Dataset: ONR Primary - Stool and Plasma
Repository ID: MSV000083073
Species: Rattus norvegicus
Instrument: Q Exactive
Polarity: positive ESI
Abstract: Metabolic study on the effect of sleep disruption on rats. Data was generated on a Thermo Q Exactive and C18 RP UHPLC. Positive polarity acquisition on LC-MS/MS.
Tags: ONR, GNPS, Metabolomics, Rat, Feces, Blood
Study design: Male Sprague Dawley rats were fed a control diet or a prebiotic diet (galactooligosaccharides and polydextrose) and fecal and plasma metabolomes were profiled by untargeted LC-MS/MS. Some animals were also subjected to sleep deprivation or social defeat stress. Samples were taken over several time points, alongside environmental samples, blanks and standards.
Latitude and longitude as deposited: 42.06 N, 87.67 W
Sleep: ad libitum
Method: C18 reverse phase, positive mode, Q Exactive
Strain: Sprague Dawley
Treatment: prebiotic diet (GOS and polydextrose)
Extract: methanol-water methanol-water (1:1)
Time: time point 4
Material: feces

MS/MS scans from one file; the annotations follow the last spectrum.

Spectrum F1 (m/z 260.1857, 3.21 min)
83.0863	4
95.0864	5	C7H11+ loss of C6H15NO4
136.1121	9	C9H14N+ loss of C4H12O4
162.0913	14	C10H12NO+ loss of C3H14O3
186.1038	51
187.1076	36
196.1696	100	C12H22NO+ loss of CH2O2 + H2O
197.1731	5
199.1126	10
200.1164	7
214.1801	72	C12H24NO2+ loss of CH2O2
215.1833	6
242.1769	5
260.1860	7	C13H26NO4+ precursor
Spectrum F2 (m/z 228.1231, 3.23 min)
73.0826	5
86.0970	12	C5H12N+ loss of C6H6O4
114.0553	18	C5H8NO2+ loss of C6H10O2
126.0550	19	C6H8NO2+ loss of C5H10O2
182.1176	100	C10H16NO2+ loss of CH2O2
Spectrum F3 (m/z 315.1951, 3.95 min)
81.0705	7	C6H9+
93.0703	9	C7H9+
95.0859	8	C7H11+
105.0703	15	C8H9+
107.0859	9	C8H11+
109.1016	4	C8H13+
119.0851	9	C9H11+ loss of C11H16O3
121.1013	9	C9H13+ loss of C11H14O3
131.0860	10	C10H11+ loss of C10H16O3
133.1014	7	C10H13+ loss of C10H14O3
135.1168	7	C10H15+ loss of C10H12O3
139.0757	3
145.1012	10	C11H13+ loss of C9H14O3
147.1167	15	C11H15+ loss of C9H12O3
149.1330	3	C11H17+ loss of C9H10O3
157.1009	12	C12H13+ loss of C8H14O3
159.1170	8	C12H15+ loss of C8H12O3
161.1330	9	C12H17+ loss of C8H10O3
169.1010	4	C13H13+ loss of C7H14O3
171.1164	3	C13H15+ loss of C7H12O3
173.1325	4	C13H17+ loss of C7H10O3
175.1118	13
195.1174	5	C15H15+ loss of C5H12O3
209.1325	4	C16H17+ loss of C4H10O3
211.1484	3	C16H19+ loss of C4H8O3
223.1489	4
241.1943	10
251.1794	17	C19H23+ loss of CH2O2 + H2O
261.1648	4
269.1903	18	C19H25O+ loss of CH2O2
271.1675	8
279.1750	5	C20H23O+ loss of 2 H2O
297.1523	4
297.1852	31	C20H25O2+ loss of H2O
297.2194	4
315.1962	100	C20H27O3+ precursor
Spectrum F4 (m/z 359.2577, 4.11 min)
67.0550	8	C5H7+
81.0704	12	C6H9+
93.0700	7	C7H9+
95.0861	15	C7H11+
105.0702	11	C8H9+
107.0859	15	C8H11+
109.1018	14	C8H13+
119.0857	11	C9H11+
121.1011	14	C9H13+
123.1167	8
131.0853	7	C10H11+
133.1013	18	C10H13+
135.1170	12	C10H15+
145.1014	17	C11H13+
147.1167	24	C11H15+
149.1328	12	C11H17+
159.1167	37	C12H15+
161.1324	36	C12H17+ loss of C11H18O3
163.1477	9
171.1172	9	C13H15+ loss of C10H20O3
173.1327	17	C13H17+ loss of C10H18O3
175.1488	10	C13H19+ loss of C10H16O3
179.1070	10	C11H15O2+ loss of C12H20O
185.1328	11	C14H17+ loss of C9H18O3
187.1477	10	C14H19+ loss of C9H16O3
193.1218	8	C12H17O2+ loss of C11H18O
199.1482	16	C15H19+ loss of C8H16O3
213.1643	14	C16H21+ loss of C7H14O3
279.2105	8
281.2249	6
305.2252	9
323.2359	27
329.2470	9
341.2470	100	C23H33O2+ loss of H2O
342.2530	13
359.2582	36	C23H35O3+ precursor
Spectrum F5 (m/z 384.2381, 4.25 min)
67.0549	5	C5H7+
81.0706	8	C6H9+
93.0705	7	C7H9+
95.0861	8	C7H11+
100.0397	3
107.0858	5	C8H11+
109.1016	5	C8H13+
119.0858	4	C9H11+
121.1013	7	C9H13+
133.1015	4	C10H13+
145.1011	4	C11H13+
147.1171	4
149.1329	3
157.1013	5	C12H13+
159.1168	6	C12H15+
171.1169	9	C13H15+
173.1327	3
219.1738	8	C15H23O+ loss of C5H11NO5
248.2008	20	C16H26NO+ loss of C4H8O5
249.1843	3
254.2111	15	C15H28NO2+ loss of C5H6O4
266.2113	100	C16H28NO2+ loss of C4H6O4
267.2148	11
318.2060	5	C19H28NO3+ loss of CH6O3
336.2165	15	C19H30NO4+ loss of CH4O2
365.2495	4
366.2264	4
367.2629	5
Spectrum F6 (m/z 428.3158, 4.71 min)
69.0706	18	C5H9+
81.0704	89	C6H9+
90.0554	100	C3H8NO2+
93.0704	28	C7H9+
95.0864	36	C7H11+
105.0703	36	C8H9+
107.0858	37	C8H11+
109.1014	40	C8H13+
119.0857	32	C9H11+
121.1014	27	C9H13+
131.0856	18	C10H11+
133.1015	28	C10H13+
135.1169	36	C10H15+
145.1011	36	C11H13+
147.1167	48	C11H15+
149.1330	24	C11H17+
157.1011	23	C12H13+
159.1169	40	C12H15+
161.1324	54	C12H17+
171.1169	24	C13H15+
172.0967	29	C8H14NO3+
173.1328	17	C13H17+
175.1120	21	C12H15O+
175.1483	42	C13H19+
187.1474	21
189.1274	18	C13H17O+
201.1637	42	C15H21+
203.1424	18	C14H19O+
213.1627	26
215.1787	29
225.1637	18	C17H21+
239.1790	23	C18H23+ loss of C9H19NO3
321.2585	35	C24H33+ loss of C3H9NO3
339.2688	48	C24H35O+ loss of C3H7NO2
356.2646	33
428.3145	52	C27H42NO3+ precursor
Spectrum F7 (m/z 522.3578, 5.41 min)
53.9259	6
57.8984	5
58.9996	6
109.1014	7	C8H13+
120.0810	73	C8H10N+
166.0862	100	C9H12NO2+
234.2864	7
321.2560	11
339.2679	15	C24H35O+ loss of C9H13NO3
382.8638	8
Spectrum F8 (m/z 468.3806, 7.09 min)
70.0658	100	C4H8N+
85.0635	4
89.0603	8
91.9111	5
100.9915	5
114.0755	5
128.9017	6
133.0862	8
265.0402	5
308.2946	14	C20H38NO+ loss of C6H12N2O3
336.2903	10	C21H38NO2+ loss of C5H12N2O2
Spectrum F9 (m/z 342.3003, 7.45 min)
81.0709	5	C6H9+
86.0604	11	C4H8NO+
101.8498	5
106.0291	5
132.1015	6	C6H14NO2+
146.9638	5
150.1385	6
282.2787	100	C18H36NO+ loss of C2H4O2
283.2844	8
324.2885	12

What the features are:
F1 (260.1857): Composition C13H26NO4+; not identified further. Class: Carboxylic acids and derivatives.
F2 (228.1231): C11H18NO4+; most likely C11H17NO4 as [M+H]+. No structure assigned. Class: Carboxylic acids and derivatives.
F3 (315.1951): Level 3: related to the [M+H-H2O]+ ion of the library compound, C=C1CCC2C(C)(C(=O)O)CCCC2(C)C1CCC(=CCO)CO, with -H4 (-4.0313 Da). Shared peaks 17, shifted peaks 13. Ion formula C20H27O3+. The scaffold is a hypothesis.
F4 (359.2577): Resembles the [M+H-2H2O]+ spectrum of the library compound (CC(CCC(=O)O)C1CCC2C3C(O)C(C)C4CC(O)CCC4(C)C3CC(O)C12C, m/z 387.2894); the precursor differs by -C2H4. 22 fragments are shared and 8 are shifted. That gives C23H35O3+. The scaffold is a hypothesis.
F5 (384.2381): Best ion formula, uncertain: C20H34NO6+.
F6 (428.3158): Composition C27H42NO3+; not identified further. Class: Steroids and steroid derivatives. Confidence 1.00.
F7 (522.3578): Composition C33H48NO4+; not identified further. Class: Steroids and steroid derivatives.
Possible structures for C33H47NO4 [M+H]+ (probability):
CC(CCC(=O)NC(Cc1ccccc1)C(=O)O)C1CCC2C3CC=C4CC(O)CCC4(C)C3CCC12C (48%)
none of these (52%)
F8 (468.3806): Composition C26H50N3O4+; not identified further.
F9 (342.3003): Composition C20H40NO3+; not identified further. Confidence 1.00.
Possible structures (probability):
CCCCCCCCCCCCCCCC(=O)C(CO)NC(C)=O as [M+H]+ (in silico) (16%)
[(2S,3S,4R)-2-amino-3,4-dihydroxyoctadecyl] acetate, CCCCCCCCCCCCCCC(O)C(O)C(N)COC(C)=O as [M+H-H2O]+ (4%)
none of these (80%)
